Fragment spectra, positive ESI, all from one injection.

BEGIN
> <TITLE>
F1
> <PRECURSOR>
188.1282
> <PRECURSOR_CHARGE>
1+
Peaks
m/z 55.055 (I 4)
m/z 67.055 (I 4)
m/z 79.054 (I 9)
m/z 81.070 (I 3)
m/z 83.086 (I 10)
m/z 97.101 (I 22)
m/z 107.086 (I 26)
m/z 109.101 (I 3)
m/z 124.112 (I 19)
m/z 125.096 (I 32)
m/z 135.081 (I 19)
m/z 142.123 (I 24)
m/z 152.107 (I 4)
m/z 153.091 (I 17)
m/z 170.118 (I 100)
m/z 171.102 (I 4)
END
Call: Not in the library, but it fragments like Azelaic acid (O=C(O)CCCCCCCC(=O)O) offset by -0.9840 = +HN -O. (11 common, 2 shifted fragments) Formula C9H17NO3, [M+H]+. The formula is firmer than the structure. It comes off at 14.9 min. Collision energy 30.
Peaks:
  171.102 = C9H15O3+ loss of NH3
  170.118 = C9H16NO2+ loss of H2O
  153.091 = C9H13O2+ loss of H2O + NH3
  152.107 = C9H14NO+ loss of 2 H2O
  142.123 = C8H16NO+ loss of CH2O2
  135.081 = C9H11O+ loss of 2 H2O + NH3
  125.096 = C8H13O+ loss of CH5NO2
  124.112 = C8H14N+ loss of CH2O2 + H2O
  109.101 = C8H13+ loss of CH5NO3
  107.086 = C8H11+ loss of CH7NO3
  97.101 = C7H13+ loss of C2H5NO3
  83.086 = C6H11+
  81.070 = C6H9+
  79.054 = C6H7+
  67.055 = C5H7+
  55.055 = C4H7+

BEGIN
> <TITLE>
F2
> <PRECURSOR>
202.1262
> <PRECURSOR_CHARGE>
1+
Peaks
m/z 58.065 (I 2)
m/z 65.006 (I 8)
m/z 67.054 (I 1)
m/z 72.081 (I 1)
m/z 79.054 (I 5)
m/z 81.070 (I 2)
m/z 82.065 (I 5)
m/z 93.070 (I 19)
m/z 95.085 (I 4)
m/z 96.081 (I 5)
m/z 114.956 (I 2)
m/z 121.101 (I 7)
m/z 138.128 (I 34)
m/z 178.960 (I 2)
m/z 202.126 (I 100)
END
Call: 9-methanesulfinylnonanenitrile, C10H19NOS, [M+H]+, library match (level 2). SMILES CS(=O)CCCCCCCCC#N. Class: Organosulfur compounds > Sulfoxides. It comes off at 15.0 min. Collision energy 30.
Peaks:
  202.126 = C10H20NOS+ precursor
  138.128 = C9H16N+ from *CCCCCCCCC#N
  121.101 = C9H13+ loss of CH7NOS
  96.081 = C6H10N+ from *CCCCCC#N
  95.085 = C7H11+
  93.070 = C7H9+
  82.065 = C5H8N+ from *CCCCC#N
  81.070 = C6H9+
  79.054 = C6H7+

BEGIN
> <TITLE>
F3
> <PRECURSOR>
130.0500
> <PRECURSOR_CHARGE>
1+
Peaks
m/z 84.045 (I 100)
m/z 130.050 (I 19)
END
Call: The ion is C5H8NO3+. (p = 1.00). It comes off at 14.9 min. Collision energy 30.
Peaks:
  130.050 = C5H8NO3+ precursor
  84.045 = C4H6NO+ loss of CH2O2
Ranked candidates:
  Pyroglutamic acid, O=C1CCC(C(=O)O)N1 as [M+H]+ 0.25
  glutamic acid, NC(CCC(=O)O)C(=O)O as [M+H-H2O]+ 0.07
  4-hydroxy-2,3-dihydro-1H-pyrrole-2-carboxylic acid, O=C(O)C1CC(O)=CN1 as [M+H]+ 0.06
  3,4-dihydro-2H-1,4-oxazine-3-carboxylic acid, O=C(O)C1COC=CN1 as [M+H]+ 0.04
  something else 0.58

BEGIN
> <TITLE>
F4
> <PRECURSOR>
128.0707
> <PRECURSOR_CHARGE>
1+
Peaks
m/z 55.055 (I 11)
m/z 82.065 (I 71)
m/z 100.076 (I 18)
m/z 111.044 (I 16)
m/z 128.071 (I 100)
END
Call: The ion is C6H10NO2+. (p = 1.00). It comes off at 14.9 min. Collision energy 30.
Peaks:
  128.071 = C6H10NO2+ precursor
  111.044 = C6H7O2+ loss of NH3
  100.076 = C5H10NO+ loss of CO
  82.065 = C5H8N+ loss of CH2O2
  55.055 = C4H7+ loss of C2H3NO2
Ranked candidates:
  O=C(O)C1=NCCCC1 as [M+H]+ 0.16
  Isoguvacine, O=C(O)C1=CCNCC1 as [M+H]+ 0.07
  O=C(O)C1CCC(O)CN1 as [M+H-H2O]+ 0.04
  4-Methylene-proline, C=C1CNC(C(=O)O)C1 as [M+H]+ 0.04
  something else 0.69

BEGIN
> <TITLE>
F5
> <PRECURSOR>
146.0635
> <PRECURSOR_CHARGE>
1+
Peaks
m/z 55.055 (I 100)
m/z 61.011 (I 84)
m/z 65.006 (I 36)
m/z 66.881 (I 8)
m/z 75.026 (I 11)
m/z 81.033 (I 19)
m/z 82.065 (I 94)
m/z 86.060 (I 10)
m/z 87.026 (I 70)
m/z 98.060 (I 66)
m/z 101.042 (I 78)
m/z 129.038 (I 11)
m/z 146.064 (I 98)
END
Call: The ion is C6H12NOS+. Class: Sulfoxides. (p = 1.00). It comes off at 14.9 min. Collision energy 30.
Peaks:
  146.064 = C6H12NOS+ precursor
  129.038 = C6H9OS+ loss of NH3
  101.042 = C5H9S+ loss of CH3NO
  98.060 = C5H8NO+ loss of CH4S
  87.026 = C4H7S+ loss of C2H5NO
  86.060 = C4H8NO+ loss of C2H4S
  82.065 = C5H8N+ loss of CH4OS
  81.033 = C5H5O+ loss of CH7NS
  75.026 = C3H7S+ loss of C3H5NO
  65.006 = CH5OS+ loss of C5H7N
  61.011 = C2H5S+ loss of C4H7NO
  55.055 = C4H7+ loss of C2H5NOS

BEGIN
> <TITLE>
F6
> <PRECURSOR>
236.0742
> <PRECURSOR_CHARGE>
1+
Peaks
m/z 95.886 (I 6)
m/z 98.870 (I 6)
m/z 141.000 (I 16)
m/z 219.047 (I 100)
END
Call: The ion is C12H14NO2S+. (p = 0.92). It comes off at 15.0 min. Collision energy 30.
Peaks:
  219.047 = C12H11O2S+ loss of NH3
  141.000 = C6H5O2S+ loss of C6H9N

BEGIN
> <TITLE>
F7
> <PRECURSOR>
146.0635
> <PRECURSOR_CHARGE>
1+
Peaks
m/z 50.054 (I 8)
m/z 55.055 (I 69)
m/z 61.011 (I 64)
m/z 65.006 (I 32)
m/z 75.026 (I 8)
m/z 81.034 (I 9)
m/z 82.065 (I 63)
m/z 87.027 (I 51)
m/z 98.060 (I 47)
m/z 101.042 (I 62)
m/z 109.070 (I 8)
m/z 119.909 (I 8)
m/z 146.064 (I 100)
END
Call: The ion is C6H12NOS+. (p = 1.00). It comes off at 14.9 min. Collision energy 30.
Peaks:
  146.064 = C6H12NOS+ precursor
  101.042 = C5H9S+ loss of CH3NO
  98.060 = C5H8NO+ loss of CH4S
  87.027 = C4H7S+ loss of C2H5NO
  82.065 = C5H8N+ loss of CH4OS
  81.034 = C5H5O+ loss of CH7NS
  75.026 = C3H7S+ loss of C3H5NO
  65.006 = CH5OS+ loss of C5H7N
  61.011 = C2H5S+ loss of C4H7NO
  55.055 = C4H7+ loss of C2H5NOS

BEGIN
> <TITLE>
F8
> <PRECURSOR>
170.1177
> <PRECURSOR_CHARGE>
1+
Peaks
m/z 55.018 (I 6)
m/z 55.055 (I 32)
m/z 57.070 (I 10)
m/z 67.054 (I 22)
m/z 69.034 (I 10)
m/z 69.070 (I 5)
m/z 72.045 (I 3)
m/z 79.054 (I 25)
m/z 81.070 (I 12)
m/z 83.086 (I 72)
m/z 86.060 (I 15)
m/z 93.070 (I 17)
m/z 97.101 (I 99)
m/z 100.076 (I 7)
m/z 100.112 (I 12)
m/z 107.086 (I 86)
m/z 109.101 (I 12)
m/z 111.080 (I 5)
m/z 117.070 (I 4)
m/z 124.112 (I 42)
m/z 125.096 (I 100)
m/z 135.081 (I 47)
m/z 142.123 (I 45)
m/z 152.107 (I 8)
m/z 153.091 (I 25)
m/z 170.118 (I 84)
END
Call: The ion is C9H16NO2+. (p = 1.00). It comes off at 14.9 min. Collision energy 30.
Peaks:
  170.118 = C9H16NO2+ precursor
  153.091 = C9H13O2+ loss of NH3
  152.107 = C9H14NO+ loss of H2O
  142.123 = C8H16NO+ loss of CO
  135.081 = C9H11O+ loss of H2O + NH3
  125.096 = C8H13O+ loss of CH3NO
  124.112 = C8H14N+ loss of CH2O2
  117.070 = C9H9+ loss of 2 H2O + NH3
  111.080 = C7H11O+ loss of C2H5NO
  109.101 = C8H13+ loss of CH3NO2
  107.086 = C8H11+ loss of CH5NO2
  100.112 = C6H14N+ loss of C3H2O2
  100.076 = C5H10NO+ loss of C4H6O
  97.101 = C7H13+ loss of C2H3NO2
  93.070 = C7H9+ loss of C2H7NO2
  86.060 = C4H8NO+ loss of C5H8O
  83.086 = C6H11+ loss of C3H5NO2
  81.070 = C6H9+ loss of C3H7NO2
  79.054 = C6H7+ loss of C3H9NO2
  69.070 = C5H9+
  69.034 = C4H5O+
  67.054 = C5H7+
  57.070 = C4H9+
  55.055 = C4H7+
  55.018 = C3H3O+

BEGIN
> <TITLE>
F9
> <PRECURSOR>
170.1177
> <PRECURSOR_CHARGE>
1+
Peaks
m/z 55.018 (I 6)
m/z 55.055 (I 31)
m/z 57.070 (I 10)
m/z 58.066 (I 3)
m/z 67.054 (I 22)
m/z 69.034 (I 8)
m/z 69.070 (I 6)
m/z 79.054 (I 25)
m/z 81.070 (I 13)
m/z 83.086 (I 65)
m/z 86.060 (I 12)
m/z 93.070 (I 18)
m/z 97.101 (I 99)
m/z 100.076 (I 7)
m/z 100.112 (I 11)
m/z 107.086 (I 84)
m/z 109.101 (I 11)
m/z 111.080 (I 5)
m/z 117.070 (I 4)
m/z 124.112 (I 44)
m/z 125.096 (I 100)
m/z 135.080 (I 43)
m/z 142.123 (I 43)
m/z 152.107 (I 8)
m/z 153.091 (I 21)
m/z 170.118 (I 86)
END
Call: The ion is C9H16NO2+. (p = 1.00). It comes off at 15.0 min. Collision energy 30.
Peaks:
  170.118 = C9H16NO2+ precursor
  153.091 = C9H13O2+ loss of NH3
  152.107 = C9H14NO+ loss of H2O
  142.123 = C8H16NO+ loss of CO
  135.080 = C9H11O+ loss of H2O + NH3
  125.096 = C8H13O+ loss of CH3NO
  124.112 = C8H14N+ loss of CH2O2
  111.080 = C7H11O+ loss of C2H5NO
  109.101 = C8H13+ loss of CH3NO2
  107.086 = C8H11+ loss of CH5NO2
  100.112 = C6H14N+ loss of C3H2O2
  100.076 = C5H10NO+ loss of C4H6O
  97.101 = C7H13+ loss of C2H3NO2
  93.070 = C7H9+ loss of C2H7NO2
  86.060 = C4H8NO+ loss of C5H8O
  83.086 = C6H11+ loss of C3H5NO2
  81.070 = C6H9+ loss of C3H7NO2
  79.054 = C6H7+ loss of C3H9NO2
  69.070 = C5H9+
  69.034 = C4H5O+
  67.054 = C5H7+
  57.070 = C4H9+
  55.055 = C4H7+
  55.018 = C3H3O+

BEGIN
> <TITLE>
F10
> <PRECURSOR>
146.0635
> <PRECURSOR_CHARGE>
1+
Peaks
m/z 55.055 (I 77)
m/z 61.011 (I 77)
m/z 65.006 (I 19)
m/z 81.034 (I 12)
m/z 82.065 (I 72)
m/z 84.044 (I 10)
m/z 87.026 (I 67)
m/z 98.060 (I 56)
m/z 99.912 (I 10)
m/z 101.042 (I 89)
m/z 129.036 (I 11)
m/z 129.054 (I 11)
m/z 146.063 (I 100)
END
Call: The ion is C6H12NOS+. Class: Sulfoxides. (p = 1.00). It comes off at 14.8 min. Collision energy 30.
Peaks:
  146.063 = C6H12NOS+ precursor
  101.042 = C5H9S+ loss of CH3NO
  98.060 = C5H8NO+ loss of CH4S
  87.026 = C4H7S+ loss of C2H5NO
  84.044 = C4H6NO+ loss of C2H6S
  82.065 = C5H8N+ loss of CH4OS
  81.034 = C5H5O+ loss of CH7NS
  65.006 = CH5OS+ loss of C5H7N
  61.011 = C2H5S+ loss of C4H7NO
  55.055 = C4H7+ loss of C2H5NOS

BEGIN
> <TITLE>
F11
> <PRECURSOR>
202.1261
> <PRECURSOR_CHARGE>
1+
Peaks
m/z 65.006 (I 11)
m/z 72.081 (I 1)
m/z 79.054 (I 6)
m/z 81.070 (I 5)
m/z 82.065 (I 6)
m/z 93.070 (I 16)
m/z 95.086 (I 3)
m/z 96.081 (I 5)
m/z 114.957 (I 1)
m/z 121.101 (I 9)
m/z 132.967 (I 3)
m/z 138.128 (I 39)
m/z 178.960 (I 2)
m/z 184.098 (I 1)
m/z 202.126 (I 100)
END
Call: Formula C10H19NOS, ion [M+H]+. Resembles 9-methanesulfinylnonanenitrile (C(CCCCCCC#N)CS(C)=O) but not peak for peak; possibly an isomer. Class: Organosulfur compounds > Sulfoxides. It comes off at 14.8 min. Collision energy 30.
Peaks:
  202.126 = C10H20NOS+ precursor
  138.128 = C9H16N+ loss of CH4OS
  121.101 = C9H13+ loss of CH7NOS
  96.081 = C6H10N+
  95.086 = C7H11+
  93.070 = C7H9+
  82.065 = C5H8N+
  81.070 = C6H9+
  79.054 = C6H7+

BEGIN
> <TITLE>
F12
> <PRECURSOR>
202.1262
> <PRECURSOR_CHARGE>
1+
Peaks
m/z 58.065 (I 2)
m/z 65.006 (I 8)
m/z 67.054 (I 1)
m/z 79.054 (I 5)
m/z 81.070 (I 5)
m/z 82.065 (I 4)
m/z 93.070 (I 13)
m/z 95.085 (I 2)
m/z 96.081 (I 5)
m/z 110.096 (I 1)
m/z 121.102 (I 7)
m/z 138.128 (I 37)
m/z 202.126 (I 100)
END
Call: [M+H]+ of 9-methanesulfinylnonanenitrile (C10H19NOS); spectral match. CS(=O)CCCCCCCCC#N. (Organosulfur compounds / Sulfoxides). It comes off at 14.9 min. Collision energy 30.
Peaks:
  202.126 = C10H20NOS+ precursor
  138.128 = C9H16N+ from *CCCCCCCCC#N
  121.102 = C9H13+ loss of CH7NOS
  96.081 = C6H10N+ from *CCCCCC#N
  95.085 = C7H11+
  93.070 = C7H9+
  82.065 = C5H8N+ from *CCCCC#N
  81.070 = C6H9+
  79.054 = C6H7+

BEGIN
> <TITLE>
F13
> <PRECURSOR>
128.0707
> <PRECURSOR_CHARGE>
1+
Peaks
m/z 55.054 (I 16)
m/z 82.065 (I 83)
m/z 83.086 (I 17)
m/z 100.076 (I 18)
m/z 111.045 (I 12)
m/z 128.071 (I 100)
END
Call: Ion C6H10NO2+, likely [M+H]+ of C6H9NO2; structure open. Class: Carboxylic acids and derivatives. (p = 0.73). It comes off at 15.0 min. Collision energy 30.
Peaks:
  128.071 = C6H10NO2+ precursor
  111.045 = C6H7O2+ loss of NH3
  100.076 = C5H10NO+ loss of CO
  82.065 = C5H8N+ loss of CH2O2
  55.054 = C4H7+ loss of C2H3NO2
Ranked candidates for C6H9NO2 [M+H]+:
  4-Methylene-proline, C=C1CNC(C(=O)O)C1 0.08
  2,3,4,5-tetrahydropyridine-2-carboxylic acid, O=C(O)C1CCCC=N1 0.05
  something else 0.87

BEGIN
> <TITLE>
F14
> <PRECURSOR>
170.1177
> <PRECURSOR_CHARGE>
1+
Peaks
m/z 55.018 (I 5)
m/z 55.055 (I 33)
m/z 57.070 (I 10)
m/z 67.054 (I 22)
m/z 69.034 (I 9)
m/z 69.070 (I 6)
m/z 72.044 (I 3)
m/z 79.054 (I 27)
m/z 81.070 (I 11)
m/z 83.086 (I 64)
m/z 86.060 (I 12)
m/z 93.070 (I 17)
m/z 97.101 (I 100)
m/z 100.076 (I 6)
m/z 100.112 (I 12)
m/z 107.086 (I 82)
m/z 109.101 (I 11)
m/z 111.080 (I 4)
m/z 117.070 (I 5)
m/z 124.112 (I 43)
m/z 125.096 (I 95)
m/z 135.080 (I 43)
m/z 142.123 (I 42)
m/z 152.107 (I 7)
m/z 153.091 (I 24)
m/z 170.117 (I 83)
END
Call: The ion is C9H16NO2+. (p = 1.00). It comes off at 14.9 min. Collision energy 30.
Peaks:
  170.117 = C9H16NO2+ precursor
  153.091 = C9H13O2+ loss of NH3
  152.107 = C9H14NO+ loss of H2O
  142.123 = C8H16NO+ loss of CO
  135.080 = C9H11O+ loss of H2O + NH3
  125.096 = C8H13O+ loss of CH3NO
  124.112 = C8H14N+ loss of CH2O2
  117.070 = C9H9+ loss of 2 H2O + NH3
  111.080 = C7H11O+ loss of C2H5NO
  109.101 = C8H13+ loss of CH3NO2
  107.086 = C8H11+ loss of CH5NO2
  100.112 = C6H14N+ loss of C3H2O2
  100.076 = C5H10NO+ loss of C4H6O
  97.101 = C7H13+ loss of C2H3NO2
  93.070 = C7H9+ loss of C2H7NO2
  86.060 = C4H8NO+ loss of C5H8O
  83.086 = C6H11+ loss of C3H5NO2
  81.070 = C6H9+ loss of C3H7NO2
  79.054 = C6H7+ loss of C3H9NO2
  69.070 = C5H9+
  69.034 = C4H5O+
  67.054 = C5H7+
  57.070 = C4H9+
  55.055 = C4H7+
  55.018 = C3H3O+

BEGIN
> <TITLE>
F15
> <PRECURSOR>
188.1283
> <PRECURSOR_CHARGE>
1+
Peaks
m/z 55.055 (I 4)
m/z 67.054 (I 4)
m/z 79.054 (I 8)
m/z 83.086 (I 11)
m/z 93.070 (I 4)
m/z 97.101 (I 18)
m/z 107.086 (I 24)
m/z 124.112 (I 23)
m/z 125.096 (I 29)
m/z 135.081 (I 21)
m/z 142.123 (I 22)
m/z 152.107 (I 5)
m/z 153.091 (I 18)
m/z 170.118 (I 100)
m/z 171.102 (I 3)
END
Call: Ion C9H18NO3+, likely [M+H]+ of C9H17NO3; structure open. Class: Fatty Acyls. (p = 0.98). It comes off at 15.0 min. Collision energy 30.
Peaks:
  170.118 = C9H16NO2+ loss of H2O
  153.091 = C9H13O2+ loss of H2O + NH3
  152.107 = C9H14NO+ loss of 2 H2O
  142.123 = C8H16NO+ loss of CH2O2
  135.081 = C9H11O+ loss of 2 H2O + NH3
  125.096 = C8H13O+ loss of CH5NO2
  124.112 = C8H14N+ loss of CH2O2 + H2O
  107.086 = C8H11+ loss of CH7NO3
  97.101 = C7H13+ loss of C2H5NO3
  93.070 = C7H9+ loss of C2H9NO3
  83.086 = C6H11+
  79.054 = C6H7+
  67.054 = C5H7+
  55.055 = C4H7+
Ranked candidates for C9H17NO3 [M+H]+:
  9-amino-9-oxononanoic acid, NC(=O)CCCCCCCC(=O)O 0.33
  8-amino-7-oxononanoic acid, CC(N)C(=O)CCCCCC(=O)O 0.07
  8-amino-2-methyl-8-oxooctanoic acid, CC(CCCCCC(N)=O)C(=O)O 0.05
  something else 0.55

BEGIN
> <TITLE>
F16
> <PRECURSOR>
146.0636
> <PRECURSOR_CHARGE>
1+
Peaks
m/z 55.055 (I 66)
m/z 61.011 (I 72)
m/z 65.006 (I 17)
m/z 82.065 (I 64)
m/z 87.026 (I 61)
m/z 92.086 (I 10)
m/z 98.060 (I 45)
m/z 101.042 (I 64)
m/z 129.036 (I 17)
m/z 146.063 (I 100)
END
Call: The ion is C6H12NOS+. Class: Sulfoxides. (p = 1.00). It comes off at 15.0 min. Collision energy 30.
Peaks:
  146.063 = C6H12NOS+ precursor
  129.036 = C6H9OS+ loss of NH3
  101.042 = C5H9S+ loss of CH3NO
  98.060 = C5H8NO+ loss of CH4S
  87.026 = C4H7S+ loss of C2H5NO
  82.065 = C5H8N+ loss of CH4OS
  65.006 = CH5OS+ loss of C5H7N
  61.011 = C2H5S+ loss of C4H7NO
  55.055 = C4H7+ loss of C2H5NOS

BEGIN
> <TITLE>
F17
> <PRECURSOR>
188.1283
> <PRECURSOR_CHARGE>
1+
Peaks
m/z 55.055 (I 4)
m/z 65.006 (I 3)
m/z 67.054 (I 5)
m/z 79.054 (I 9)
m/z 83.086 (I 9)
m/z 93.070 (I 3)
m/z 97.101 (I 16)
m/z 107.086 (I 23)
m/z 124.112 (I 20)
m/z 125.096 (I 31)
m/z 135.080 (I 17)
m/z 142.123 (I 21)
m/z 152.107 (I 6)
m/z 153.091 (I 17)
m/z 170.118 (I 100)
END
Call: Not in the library, but it fragments like Azelaic acid (O=C(O)CCCCCCCC(=O)O) offset by -0.9840 = +HN -O. (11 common, 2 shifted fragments) Formula C9H17NO3, [M+H]+. The formula is firmer than the structure. It comes off at 14.9 min. Collision energy 30.
Peaks:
  170.118 = C9H16NO2+ loss of H2O
  153.091 = C9H13O2+ loss of H2O + NH3
  152.107 = C9H14NO+ loss of 2 H2O
  142.123 = C8H16NO+ loss of CH2O2
  135.080 = C9H11O+ loss of 2 H2O + NH3
  125.096 = C8H13O+ loss of CH5NO2
  124.112 = C8H14N+ loss of CH2O2 + H2O
  107.086 = C8H11+ loss of CH7NO3
  97.101 = C7H13+ loss of C2H5NO3
  93.070 = C7H9+ loss of C2H9NO3
  83.086 = C6H11+
  79.054 = C6H7+
  67.054 = C5H7+
  55.055 = C4H7+

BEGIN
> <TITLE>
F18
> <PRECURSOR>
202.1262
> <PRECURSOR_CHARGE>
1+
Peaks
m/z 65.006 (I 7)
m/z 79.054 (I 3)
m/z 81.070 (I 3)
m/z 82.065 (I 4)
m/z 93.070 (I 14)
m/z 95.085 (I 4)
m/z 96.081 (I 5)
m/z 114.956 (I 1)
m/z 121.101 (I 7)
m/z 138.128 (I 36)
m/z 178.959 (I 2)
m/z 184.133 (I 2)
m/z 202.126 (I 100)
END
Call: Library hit: 9-methanesulfinylnonanenitrile; C10H19NOS; [M+H]+; C(CCCCCCCC#N)S(C)=O. It comes off at 14.9 min. Collision energy 30.
Peaks:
  202.126 = C10H20NOS+ precursor
  138.128 = C9H16N+ from *CCCCCCCCC#N
  121.101 = C9H13+ loss of CH7NOS
  96.081 = C6H10N+ from *CCCCCC#N
  95.085 = C7H11+
  93.070 = C7H9+
  82.065 = C5H8N+ from *CCCCC#N
  81.070 = C6H9+
  79.054 = C6H7+

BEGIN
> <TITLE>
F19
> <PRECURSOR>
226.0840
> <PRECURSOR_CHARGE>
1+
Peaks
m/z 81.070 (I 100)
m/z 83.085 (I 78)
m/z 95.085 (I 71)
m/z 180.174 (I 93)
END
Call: Ion C9H17KNO3+, likely [M+K]+ of C9H17NO3; structure open. Class: Fatty Acyls. Another ion of the same compound would help confirm this. (p = 0.91). It comes off at 14.9 min. Collision energy 30.
Peaks:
  95.085 = C7H11+
  83.085 = C6H11+
  81.070 = C6H9+

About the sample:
Organism or sample type: Arabidopsis thaliana
MS platform: Thermo Q Exactive HF hybrid Orbitrap
Method: HILIC amide, positive mode
Material: plant tissue
Data set: Arabidopsis Nit1 knockout metabolomics
